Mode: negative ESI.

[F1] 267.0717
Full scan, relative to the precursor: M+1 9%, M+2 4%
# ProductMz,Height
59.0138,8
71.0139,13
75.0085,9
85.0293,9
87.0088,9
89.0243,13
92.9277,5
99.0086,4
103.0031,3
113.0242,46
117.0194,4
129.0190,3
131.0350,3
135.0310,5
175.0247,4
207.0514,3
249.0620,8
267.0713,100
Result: Likely formula C9H16O9 ([M-H]-, ion C9H15O9-). tR 47 s. Energy setting: 30.
Chance of each structure for C9H16O9 [M-H]-: O=C(O)C1OC(OCC(O)CO)C(O)C(O)C1O (in silico) 0.06 | O=C(O)C1OC(C(O)C(O)CO)C(O)C(O)C1O 0.05 | O=C(O)C1OC(OC(CO)CO)C(O)C(O)C1O (in silico) 0.04 | none of these 0.85

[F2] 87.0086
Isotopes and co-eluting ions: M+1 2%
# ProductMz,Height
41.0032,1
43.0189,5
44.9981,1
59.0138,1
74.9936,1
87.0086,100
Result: Ion formula C3H3O3-; adduct and structure open. tR 32 s. Energy setting: 30.

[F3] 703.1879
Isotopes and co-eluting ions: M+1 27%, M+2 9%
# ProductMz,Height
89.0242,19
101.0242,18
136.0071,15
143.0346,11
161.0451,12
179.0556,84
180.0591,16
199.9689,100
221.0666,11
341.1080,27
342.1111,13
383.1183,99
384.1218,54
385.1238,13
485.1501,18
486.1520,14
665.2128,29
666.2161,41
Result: Level 4: C30H36F3N2O12P | [M-H]-. tR 44 s. Energy setting: 30.

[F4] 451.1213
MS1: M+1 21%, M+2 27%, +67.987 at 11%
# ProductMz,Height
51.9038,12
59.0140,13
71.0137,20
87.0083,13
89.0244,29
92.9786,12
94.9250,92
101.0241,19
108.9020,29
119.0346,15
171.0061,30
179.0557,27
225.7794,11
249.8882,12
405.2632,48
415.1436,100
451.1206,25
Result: Likely formula C15H28O13 ([M+Cl]-, ion C15H28ClO13-). tR 48 s. Energy setting: 30.

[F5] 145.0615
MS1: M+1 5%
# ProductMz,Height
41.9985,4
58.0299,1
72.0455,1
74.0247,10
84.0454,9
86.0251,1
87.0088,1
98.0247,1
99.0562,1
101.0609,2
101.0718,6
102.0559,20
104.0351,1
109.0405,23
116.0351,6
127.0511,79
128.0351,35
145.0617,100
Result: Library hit: Glutamine; C5H10N2O3; [M-H]-; NC(=O)CCC(N)C(=O)O. Could also be Ala-gly (CC(N)C(=O)NCC(=O)O). Class: Organic acids and derivatives > Carboxylic acids and derivatives. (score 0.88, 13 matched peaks). tR 45 s. Energy setting: 30.

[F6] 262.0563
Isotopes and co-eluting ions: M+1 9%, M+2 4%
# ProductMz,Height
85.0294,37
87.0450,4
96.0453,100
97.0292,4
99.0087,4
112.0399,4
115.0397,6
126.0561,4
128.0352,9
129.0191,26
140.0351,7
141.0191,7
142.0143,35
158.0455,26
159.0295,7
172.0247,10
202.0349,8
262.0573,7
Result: Ion formula C9H12NO8-; adduct and structure open. tR 44 s. Energy setting: 30.

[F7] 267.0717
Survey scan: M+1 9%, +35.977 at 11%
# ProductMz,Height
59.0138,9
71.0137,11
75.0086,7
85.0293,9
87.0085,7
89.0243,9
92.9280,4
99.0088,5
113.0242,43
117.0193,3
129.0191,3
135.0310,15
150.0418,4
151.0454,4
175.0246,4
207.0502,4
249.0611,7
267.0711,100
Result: Likely formula C9H16O9 ([M-H]-, ion C9H15O9-). tR 43 s. Energy setting: 30.
Chance of each structure for C9H16O9 [M-H]-: O=C(O)C1OC(OCC(O)CO)C(O)C(O)C1O (in silico) 0.06 | O=C(O)C1OC(C(O)C(O)CO)C(O)C(O)C1O 0.05 | O=C(O)C1OC(OC(CO)CO)C(O)C(O)C1O (in silico) 0.04 | none of these 0.85

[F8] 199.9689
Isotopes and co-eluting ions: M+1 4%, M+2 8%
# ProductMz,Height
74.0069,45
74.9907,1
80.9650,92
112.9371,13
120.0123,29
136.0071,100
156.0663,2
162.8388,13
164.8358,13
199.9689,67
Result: Cysteine-S-sulfate, C3H7NO5S2, [M-H]-, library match (level 2). SMILES NC(CSS(=O)(=O)O)C(=O)O No standard was run, so an isomer is possible. Class: Organic acids and derivatives > Carboxylic acids and derivatives. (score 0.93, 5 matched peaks). tR 47 s. Energy setting: 30.

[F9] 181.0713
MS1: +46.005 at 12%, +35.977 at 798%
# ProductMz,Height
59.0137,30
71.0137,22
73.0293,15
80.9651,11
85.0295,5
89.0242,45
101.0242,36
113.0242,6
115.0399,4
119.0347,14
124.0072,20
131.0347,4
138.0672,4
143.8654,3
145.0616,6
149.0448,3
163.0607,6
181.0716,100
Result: Level 3: C6H14O6 | [M-H]- | Mannitol or isomer | OC(C(O)CO)C(O)C(O)CO. Belongs to Organic oxygen compounds / Organooxygen compounds. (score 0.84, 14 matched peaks). tR 41 s. Energy setting: 30.

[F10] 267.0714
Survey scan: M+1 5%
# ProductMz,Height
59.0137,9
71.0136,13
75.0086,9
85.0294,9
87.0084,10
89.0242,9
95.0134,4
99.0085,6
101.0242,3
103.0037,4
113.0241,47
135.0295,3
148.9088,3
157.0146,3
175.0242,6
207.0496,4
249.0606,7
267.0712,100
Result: Likely formula C9H16O9 ([M-H]-, ion C9H15O9-). tR 52 s. Energy setting: 30.
Chance of each structure for C9H16O9 [M-H]-: O=C(O)C1OC(OCC(O)CO)C(O)C(O)C1O (in silico) 0.06 | O=C(O)C1OC(C(O)C(O)CO)C(O)C(O)C1O 0.05 | O=C(O)C1OC(OC(CO)CO)C(O)C(O)C1O (in silico) 0.04 | none of these 0.85

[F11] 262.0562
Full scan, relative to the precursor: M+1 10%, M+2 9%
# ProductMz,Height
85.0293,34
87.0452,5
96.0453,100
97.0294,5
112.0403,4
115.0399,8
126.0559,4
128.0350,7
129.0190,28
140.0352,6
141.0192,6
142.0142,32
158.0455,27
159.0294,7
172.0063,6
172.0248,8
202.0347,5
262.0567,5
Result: Likely formula C9H13NO8 ([M-H]-, ion C9H12NO8-). tR 48 s. Energy setting: 30.
Chance of each structure for C9H13NO8 [M-H]-: Ascorbalamic acid, O=C(O)C1CC(O)(C2(O)OCC(O)C2O)C(=O)N1 0.27 | O=C1NC(=O)C(C2OC(CO)C(O)C(O)C2O)O1 0.05 | none of these 0.68

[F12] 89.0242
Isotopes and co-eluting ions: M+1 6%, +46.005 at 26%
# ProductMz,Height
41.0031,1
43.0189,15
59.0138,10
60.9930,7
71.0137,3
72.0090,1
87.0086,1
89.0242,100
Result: Ion formula C3H5O3-; adduct and structure open. Possibly formed in the source. tR 41 s. Energy setting: 30.

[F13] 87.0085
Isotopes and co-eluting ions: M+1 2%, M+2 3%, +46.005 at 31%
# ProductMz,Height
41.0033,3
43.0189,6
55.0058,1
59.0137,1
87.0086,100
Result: Ion formula C3H3O3-; adduct and structure open. Possibly formed in the source. tR 48 s. Energy setting: 30.

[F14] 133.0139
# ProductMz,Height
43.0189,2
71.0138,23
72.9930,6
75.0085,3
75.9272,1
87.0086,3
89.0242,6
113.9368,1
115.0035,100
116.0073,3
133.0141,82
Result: Malic acid, C4H6O5, [M-H]-, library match (level 2). SMILES O=C(O)CC(O)C(=O)O. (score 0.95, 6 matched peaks). tR 51 s. Energy setting: 30.

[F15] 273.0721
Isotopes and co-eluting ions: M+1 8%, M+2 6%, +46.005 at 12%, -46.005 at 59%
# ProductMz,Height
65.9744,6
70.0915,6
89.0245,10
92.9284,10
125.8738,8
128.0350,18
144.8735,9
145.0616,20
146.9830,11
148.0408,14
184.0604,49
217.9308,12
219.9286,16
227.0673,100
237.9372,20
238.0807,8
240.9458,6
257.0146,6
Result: Ion formula C10H13N2O7-; adduct and structure open. tR 49 s. Energy setting: 30.

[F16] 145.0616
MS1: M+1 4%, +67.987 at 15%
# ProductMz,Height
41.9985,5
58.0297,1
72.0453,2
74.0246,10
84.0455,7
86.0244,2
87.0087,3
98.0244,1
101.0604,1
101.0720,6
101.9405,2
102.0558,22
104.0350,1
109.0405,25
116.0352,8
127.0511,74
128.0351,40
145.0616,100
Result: Glutamine, C5H10N2O3, [M-H]-, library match (level 2). SMILES NC(=O)CCC(N)C(=O)O Alternative with the same formula: Ala-gly (CC(N)C(=O)NCC(=O)O). Compound class: Carboxylic acids and derivatives. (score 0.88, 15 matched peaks) Co-elutes with F15, which gives this ion as a fragment: possibly formed in the source. tR 49 s. Energy setting: 30.

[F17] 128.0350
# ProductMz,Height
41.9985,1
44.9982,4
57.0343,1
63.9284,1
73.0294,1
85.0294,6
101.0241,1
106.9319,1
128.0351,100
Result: Ion formula C5H6NO3-; adduct and structure open. tR 50 s. Energy setting: 30.

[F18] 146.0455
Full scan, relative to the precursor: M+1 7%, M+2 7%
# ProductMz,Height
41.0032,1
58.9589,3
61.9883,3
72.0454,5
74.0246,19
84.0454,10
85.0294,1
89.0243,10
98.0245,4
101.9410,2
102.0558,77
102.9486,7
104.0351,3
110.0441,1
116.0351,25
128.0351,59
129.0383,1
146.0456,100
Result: Ion formula C5H8NO4-; adduct and structure open. Likely class: Carboxylic acids and derivatives. tR 50 s. Energy setting: 30.

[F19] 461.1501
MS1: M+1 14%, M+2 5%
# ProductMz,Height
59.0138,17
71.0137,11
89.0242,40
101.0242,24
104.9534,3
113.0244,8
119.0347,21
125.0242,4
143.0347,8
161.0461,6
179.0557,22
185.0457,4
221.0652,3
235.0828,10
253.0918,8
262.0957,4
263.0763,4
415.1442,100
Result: Ion formula C16H29O15-; adduct and structure open. Likely class: Glycerolipids. tR 48 s. Energy setting: 30.

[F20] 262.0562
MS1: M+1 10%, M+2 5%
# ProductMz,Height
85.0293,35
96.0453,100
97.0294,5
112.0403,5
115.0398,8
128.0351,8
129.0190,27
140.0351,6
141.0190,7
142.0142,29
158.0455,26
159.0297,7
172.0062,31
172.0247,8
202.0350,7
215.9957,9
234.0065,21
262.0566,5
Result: Likely formula C9H13NO8 ([M-H]-, ion C9H12NO8-). tR 52 s. Energy setting: 30.
Chance of each structure for C9H13NO8 [M-H]-: Ascorbalamic acid, O=C(O)C1CC(O)(C2(O)OCC(O)C2O)C(=O)N1 0.27 | O=C1NC(=O)C(C2OC(CO)C(O)C(O)C2O)O1 0.05 | none of these 0.68

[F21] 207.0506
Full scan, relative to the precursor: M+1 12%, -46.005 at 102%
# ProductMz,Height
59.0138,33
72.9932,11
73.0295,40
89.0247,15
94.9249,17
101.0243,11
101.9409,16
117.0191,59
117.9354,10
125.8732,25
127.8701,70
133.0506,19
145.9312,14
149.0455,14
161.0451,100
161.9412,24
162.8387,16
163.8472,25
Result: Ion formula C7H11O7-; adduct and structure open. tR 49 s. Energy setting: 30.

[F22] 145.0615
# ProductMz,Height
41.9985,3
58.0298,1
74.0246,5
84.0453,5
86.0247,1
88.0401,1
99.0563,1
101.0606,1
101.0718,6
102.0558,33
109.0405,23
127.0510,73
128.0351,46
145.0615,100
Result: Neutral formula C5H10N2O3 ([M-H]-); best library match Glutamine, SMILES NC(=O)CCC(N)C(=O)O. Alternative with the same formula: Ala-gly (CC(N)C(=O)NCC(=O)O). Compound class: Organic acids and derivatives > Carboxylic acids and derivatives. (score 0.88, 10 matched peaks). tR 41 s. Energy setting: 30.

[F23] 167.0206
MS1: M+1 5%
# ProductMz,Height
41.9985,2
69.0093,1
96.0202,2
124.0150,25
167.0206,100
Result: Uric acid, O=c1[nH]c(=O)c2[nH]c(O)nc2[nH]1; C5H4N4O3, [M-H]-. No standard was run. Likely class: Imidazopyrimidines. tR 42 s. Energy setting: 30.
Chance of each structure for C5H4N4O3 [M-H]-: Uric acid, O=c1[nH]c(=O)c2[nH]c(O)nc2[nH]1 0.95 | none of these 0.05

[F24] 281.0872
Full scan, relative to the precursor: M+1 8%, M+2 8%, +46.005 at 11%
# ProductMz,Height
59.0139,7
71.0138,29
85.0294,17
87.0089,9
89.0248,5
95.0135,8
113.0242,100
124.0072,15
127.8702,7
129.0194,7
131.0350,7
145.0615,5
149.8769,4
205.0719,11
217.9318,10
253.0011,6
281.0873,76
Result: Likely formula C10H18O9 ([M-H]-, ion C10H17O9-). tR 51 s. Energy setting: 30.

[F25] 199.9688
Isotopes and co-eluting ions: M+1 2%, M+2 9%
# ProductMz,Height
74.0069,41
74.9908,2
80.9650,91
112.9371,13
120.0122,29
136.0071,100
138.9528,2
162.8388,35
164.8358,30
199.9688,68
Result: Putatively Cysteine-S-sulfate (C3H7NO5S2, [M-H]-): NC(CSS(=O)(=O)O)C(=O)O Regioisomers cannot be ruled out by MS2. Class: Organic acids and derivatives / Carboxylic acids and derivatives. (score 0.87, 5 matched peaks). tR 38 s. Energy setting: 30.

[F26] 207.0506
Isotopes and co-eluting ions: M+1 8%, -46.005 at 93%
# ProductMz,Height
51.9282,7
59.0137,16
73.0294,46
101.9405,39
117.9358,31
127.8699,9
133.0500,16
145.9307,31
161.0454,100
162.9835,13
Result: Ion formula C7H11O7-; adduct and structure open. tR 32 s. Energy setting: 30.

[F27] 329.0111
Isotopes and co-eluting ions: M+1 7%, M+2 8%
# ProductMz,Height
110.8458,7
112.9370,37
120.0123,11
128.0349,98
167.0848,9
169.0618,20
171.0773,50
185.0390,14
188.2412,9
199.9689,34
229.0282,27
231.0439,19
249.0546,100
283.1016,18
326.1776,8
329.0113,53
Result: Likely formula C8H14N2O8S2 ([M-H]-, ion C8H13N2O8S2-). Likely class: Carboxylic acids and derivatives. tR 52 s. Energy setting: 30.
Chance of each structure for C8H14N2O8S2 [M-H]-: NC(CCC(=O)NC(CSS(=O)(=O)O)C(=O)O)C(=O)O (in silico) 0.22 | NC(CSS(=O)(=O)O)C(=O)NC(CCC(=O)O)C(=O)O 0.03 | none of these 0.75

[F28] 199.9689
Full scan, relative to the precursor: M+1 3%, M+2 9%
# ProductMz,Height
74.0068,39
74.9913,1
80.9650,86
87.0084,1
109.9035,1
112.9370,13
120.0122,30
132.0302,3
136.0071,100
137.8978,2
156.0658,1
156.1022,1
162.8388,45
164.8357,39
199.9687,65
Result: Cysteine-S-sulfate, NC(CSS(=O)(=O)O)C(=O)O; C3H7NO5S2, [M-H]-. No standard was run. Likely class: Carboxylic acids and derivatives. tR 51 s. Energy setting: 30.
Chance of each structure for C3H7NO5S2 [M-H]-: Cysteine-S-sulfate, NC(CSS(=O)(=O)O)C(=O)O 0.92 | none of these 0.08

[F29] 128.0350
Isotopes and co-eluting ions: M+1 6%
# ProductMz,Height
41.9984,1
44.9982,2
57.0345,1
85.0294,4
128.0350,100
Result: Ion formula C5H6NO3-; adduct and structure open. tR 45 s. Energy setting: 30.

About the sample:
Organism: Mus musculus
Mass spectrometer: Thermo Orbitrap Exploris 120
This injection: time: 8 weeks; material: ileal contents; extract: 80% methanol-water; strain: C57BL/6J; dose: 12 mg/kg; treatment: sodium fluoride (gavage)
Data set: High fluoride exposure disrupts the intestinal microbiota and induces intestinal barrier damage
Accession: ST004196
